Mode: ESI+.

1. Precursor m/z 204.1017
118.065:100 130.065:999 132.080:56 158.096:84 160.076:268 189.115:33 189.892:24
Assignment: C12H14NO2+; most likely C12H13NO2 as [M+H]+. No structure assigned. Class: Indoles and derivatives. Retention time: 148 s.
Ranked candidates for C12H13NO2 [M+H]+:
- Ethyl 3-indoleacetate, CCOC(=O)Cc1c[nH]c2ccccc12 12%
- 3-hydroxy-4-(1H-indol-3-yl)butan-2-one, CC(=O)C(O)Cc1c[nH]c2ccccc12 9%
- CCC(=O)OCc1c[nH]c2ccccc12 (in silico) 7%
- 3-(oxiran-2-ylmethoxymethyl)-1H-indole, c1ccc2c(COCC3CO3)c[nH]c2c1 3%
- none of these 69%
Assigned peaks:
- 118.065 C8H8N+ (C4H6O2 lost)
- 130.065 C9H8N+ (C3H6O2 lost)
- 132.080 C9H10N+ (C3H4O2 lost)
- 158.096 C11H12N+ (CH2O2 lost)
- 160.076 C10H10NO+ (C2H4O lost)

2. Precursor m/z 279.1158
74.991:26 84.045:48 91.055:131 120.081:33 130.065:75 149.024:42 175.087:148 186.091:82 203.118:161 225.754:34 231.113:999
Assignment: C14H19N2O2S+; most likely C14H18N2O2S as [M+H]+. No structure assigned. Class: Carboxylic acids and derivatives. Retention time: 149 s.
Ranked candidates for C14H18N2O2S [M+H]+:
- 3-benzyl-6-(2-methylsulfanylethyl)piperazine-2,5-dione, CSCCC1NC(=O)C(Cc2ccccc2)NC1=O (in silico) 21%
- none of these 79%
Assigned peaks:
- 84.045 C4H6NO+
- 91.055 C7H7+
- 130.065 C9H8N+
- 175.087 C10H11N2O+
- 186.091 C12H12NO+ (C2H7NOS lost)
- 203.118 C12H15N2O+ (C2H4OS lost)
- 231.113 C13H15N2O2+ (CH4S lost)

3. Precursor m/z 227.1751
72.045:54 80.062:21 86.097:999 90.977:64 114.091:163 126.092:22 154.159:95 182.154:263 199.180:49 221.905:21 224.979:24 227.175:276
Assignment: Ion formula C12H23N2O2+; adduct and structure open. Class: Carboxylic acids and derivatives. Retention time: 150 s.
Assigned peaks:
- 72.045 C3H6NO+
- 86.097 C5H12N+
- 114.091 C6H12NO+
- 154.159 C10H20N+ (C2H3NO2 lost)
- 182.154 C11H20NO+ (CH3NO lost)
- 199.180 C11H23N2O+ (CO lost)
- 227.175 C12H23N2O2+ (precursor)

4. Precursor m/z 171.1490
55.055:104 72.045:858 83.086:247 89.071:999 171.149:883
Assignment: C9H19N2O+; most likely C9H18N2O as [M+H]+. No structure assigned. Retention time: 152 s.
Ranked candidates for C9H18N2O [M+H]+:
- 3-Cyclohexyl-1,1-dimethylurea, CN(C)C(=O)NC1CCCCC1 28%
- none of these 72%
Assigned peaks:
- 55.055 C4H7+
- 72.045 C3H6NO+ (C6H13N lost)
- 83.086 C6H11+ (C3H8N2O lost)
- 89.071 C3H9N2O+ (C6H10 lost)
- 171.149 C9H19N2O+ (precursor)

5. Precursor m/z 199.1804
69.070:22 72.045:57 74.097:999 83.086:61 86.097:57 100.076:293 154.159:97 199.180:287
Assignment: Ion formula C11H23N2O+; adduct and structure open. Possibly formed in the source. Retention time: 157 s.
Assigned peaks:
- 72.045 C3H6NO+
- 74.097 C4H12N+
- 83.086 C6H11+
- 86.097 C5H12N+
- 100.076 C5H10NO+ (C6H13N lost)
- 154.159 C10H20N+ (CH3NO lost)
- 199.180 C11H23N2O+ (precursor)

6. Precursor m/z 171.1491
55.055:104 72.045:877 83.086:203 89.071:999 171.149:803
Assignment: C9H19N2O+; most likely C9H18N2O as [M+H]+. No structure assigned. Retention time: 157 s.
Ranked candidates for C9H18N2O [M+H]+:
- 3-Cyclohexyl-1,1-dimethylurea, CN(C)C(=O)NC1CCCCC1 28%
- none of these 72%
Assigned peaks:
- 55.055 C4H7+
- 72.045 C3H6NO+ (C6H13N lost)
- 83.086 C6H11+ (C3H8N2O lost)
- 89.071 C3H9N2O+ (C6H10 lost)
- 171.149 C9H19N2O+ (precursor)

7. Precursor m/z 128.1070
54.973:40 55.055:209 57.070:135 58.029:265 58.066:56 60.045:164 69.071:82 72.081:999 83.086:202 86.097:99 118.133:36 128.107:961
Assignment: Ion formula C7H14NO+; adduct and structure open. Retention time: 158 s.
Assigned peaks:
- 55.055 C4H7+ (C3H7NO lost)
- 57.070 C4H9+ (C3H5NO lost)
- 58.029 C2H4NO+ (C5H10 lost)
- 58.066 C3H8N+ (C4H6O lost)
- 60.045 C2H6NO+ (C5H8 lost)
- 69.071 C5H9+ (C2H5NO lost)
- 72.081 C4H10N+ (C3H4O lost)
- 83.086 C6H11+ (CH3NO lost)
- 86.097 C5H12N+ (C2H2O lost)
- 128.107 C7H14NO+ (precursor)

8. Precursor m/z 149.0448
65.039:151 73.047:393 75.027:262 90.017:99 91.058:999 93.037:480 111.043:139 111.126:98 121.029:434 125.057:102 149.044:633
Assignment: Not annotated. Retention time: 161 s.

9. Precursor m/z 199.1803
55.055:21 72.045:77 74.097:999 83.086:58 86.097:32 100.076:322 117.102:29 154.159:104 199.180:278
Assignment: Ion formula C11H23N2O+; adduct and structure open. Class: Organic carbonic acids and derivatives. Possibly formed in the source. Retention time: 162 s.
Assigned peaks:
- 72.045 C3H6NO+
- 74.097 C4H12N+
- 83.086 C6H11+
- 100.076 C5H10NO+ (C6H13N lost)
- 154.159 C10H20N+ (CH3NO lost)
- 199.180 C11H23N2O+ (precursor)

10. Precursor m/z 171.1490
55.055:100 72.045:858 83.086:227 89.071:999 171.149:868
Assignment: C9H19N2O+; most likely C9H18N2O as [M+H]+. No structure assigned. Retention time: 163 s.
Ranked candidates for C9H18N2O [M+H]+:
- 3-Cyclohexyl-1,1-dimethylurea, CN(C)C(=O)NC1CCCCC1 28%
- none of these 72%
Assigned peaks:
- 55.055 C4H7+
- 72.045 C3H6NO+ (C6H13N lost)
- 83.086 C6H11+ (C3H8N2O lost)
- 89.071 C3H9N2O+ (C6H10 lost)
- 171.149 C9H19N2O+ (precursor)

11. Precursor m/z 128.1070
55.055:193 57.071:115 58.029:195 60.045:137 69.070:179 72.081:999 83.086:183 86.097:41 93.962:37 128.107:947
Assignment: Ion formula C7H14NO+; adduct and structure open. Retention time: 164 s.
Assigned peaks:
- 55.055 C4H7+ (C3H7NO lost)
- 57.071 C4H9+ (C3H5NO lost)
- 58.029 C2H4NO+ (C5H10 lost)
- 60.045 C2H6NO+ (C5H8 lost)
- 69.070 C5H9+ (C2H5NO lost)
- 72.081 C4H10N+ (C3H4O lost)
- 83.086 C6H11+ (CH3NO lost)
- 86.097 C5H12N+ (C2H2O lost)
- 128.107 C7H14NO+ (precursor)

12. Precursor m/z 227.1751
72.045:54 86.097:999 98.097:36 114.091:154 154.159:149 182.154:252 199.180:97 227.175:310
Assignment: Ion formula C12H23N2O2+; adduct and structure open. Retention time: 166 s.
Assigned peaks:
- 72.045 C3H6NO+
- 86.097 C5H12N+
- 114.091 C6H12NO+
- 154.159 C10H20N+ (C2H3NO2 lost)
- 182.154 C11H20NO+ (CH3NO lost)
- 199.180 C11H23N2O+ (CO lost)
- 227.175 C12H23N2O2+ (precursor)

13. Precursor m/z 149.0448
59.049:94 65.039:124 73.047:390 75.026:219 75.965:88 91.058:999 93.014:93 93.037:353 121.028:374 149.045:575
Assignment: Unknown. Retention time: 167 s.

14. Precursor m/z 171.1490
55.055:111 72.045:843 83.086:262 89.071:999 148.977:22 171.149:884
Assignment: C9H19N2O+; most likely C9H18N2O as [M+H]+. No structure assigned. Retention time: 168 s.
Ranked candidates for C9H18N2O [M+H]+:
- 3-Cyclohexyl-1,1-dimethylurea, CN(C)C(=O)NC1CCCCC1 28%
- none of these 72%
Assigned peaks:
- 55.055 C4H7+
- 72.045 C3H6NO+ (C6H13N lost)
- 83.086 C6H11+ (C3H8N2O lost)
- 89.071 C3H9N2O+ (C6H10 lost)
- 171.149 C9H19N2O+ (precursor)

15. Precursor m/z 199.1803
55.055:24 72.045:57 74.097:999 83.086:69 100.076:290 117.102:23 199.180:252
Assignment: Ion formula C11H23N2O+; adduct and structure open. Possibly formed in the source. Retention time: 168 s.
Assigned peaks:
- 72.045 C3H6NO+
- 74.097 C4H12N+
- 83.086 C6H11+
- 100.076 C5H10NO+ (C6H13N lost)
- 199.180 C11H23N2O+ (precursor)

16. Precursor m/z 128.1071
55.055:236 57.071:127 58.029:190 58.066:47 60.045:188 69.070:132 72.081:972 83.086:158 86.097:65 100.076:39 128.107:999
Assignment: Ion formula C7H14NO+; adduct and structure open. Retention time: 169 s.
Assigned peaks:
- 55.055 C4H7+ (C3H7NO lost)
- 57.071 C4H9+ (C3H5NO lost)
- 58.029 C2H4NO+ (C5H10 lost)
- 58.066 C3H8N+ (C4H6O lost)
- 60.045 C2H6NO+ (C5H8 lost)
- 69.070 C5H9+ (C2H5NO lost)
- 72.081 C4H10N+ (C3H4O lost)
- 83.086 C6H11+ (CH3NO lost)
- 86.097 C5H12N+ (C2H2O lost)
- 100.076 C5H10NO+ (C2H4 lost)
- 128.107 C7H14NO+ (precursor)

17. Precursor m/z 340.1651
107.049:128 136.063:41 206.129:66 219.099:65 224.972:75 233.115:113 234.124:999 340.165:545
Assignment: C19H22N3O3+; most likely C19H21N3O3 as [M+H]+. No structure assigned. Retention time: 170 s.
Assigned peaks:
- 107.049 C7H7O+
- 206.129 C11H16N3O+
- 233.115 C12H15N3O2+•
- 234.124 C12H16N3O2+
- 340.165 C19H22N3O3+ (precursor)

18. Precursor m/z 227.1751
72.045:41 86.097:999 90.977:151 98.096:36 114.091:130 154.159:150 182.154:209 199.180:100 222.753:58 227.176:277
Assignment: Ion formula C12H23N2O2+; adduct and structure open. Class: Carboxylic acids and derivatives. Retention time: 171 s.
Assigned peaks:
- 72.045 C3H6NO+
- 86.097 C5H12N+
- 114.091 C6H12NO+
- 154.159 C10H20N+ (C2H3NO2 lost)
- 182.154 C11H20NO+ (CH3NO lost)
- 199.180 C11H23N2O+ (CO lost)
- 227.176 C12H23N2O2+ (precursor)

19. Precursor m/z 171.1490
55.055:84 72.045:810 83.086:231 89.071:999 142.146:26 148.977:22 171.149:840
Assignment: C9H19N2O+; most likely C9H18N2O as [M+H]+. No structure assigned. Retention time: 173 s.
Ranked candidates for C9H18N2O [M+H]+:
- 3-Cyclohexyl-1,1-dimethylurea, CN(C)C(=O)NC1CCCCC1 28%
- none of these 72%
Assigned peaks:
- 55.055 C4H7+
- 72.045 C3H6NO+ (C6H13N lost)
- 83.086 C6H11+ (C3H8N2O lost)
- 89.071 C3H9N2O+ (C6H10 lost)
- 171.149 C9H19N2O+ (precursor)

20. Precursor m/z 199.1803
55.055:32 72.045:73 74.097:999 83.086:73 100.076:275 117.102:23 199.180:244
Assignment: Ion formula C11H23N2O+; adduct and structure open. Class: Organic carbonic acids and derivatives. Possibly formed in the source. Retention time: 174 s.
Assigned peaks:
- 72.045 C3H6NO+
- 74.097 C4H12N+
- 83.086 C6H11+
- 100.076 C5H10NO+ (C6H13N lost)
- 199.180 C11H23N2O+ (precursor)

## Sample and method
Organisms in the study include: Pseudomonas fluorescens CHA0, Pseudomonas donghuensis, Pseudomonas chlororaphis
MS platform: Q Exactive HF
Study design: Three plant-growth-promoting Pseudomonas strains and their Tn5 mutants were extracted with dichloromethane and profiled by LC-MS/MS. The design compares mutants with wild types to identify metabolites controlled by the GacS/GacA two-component system.
Preparation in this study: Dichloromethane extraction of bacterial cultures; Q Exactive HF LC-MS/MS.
Run details: extract: dichloromethane
Dataset: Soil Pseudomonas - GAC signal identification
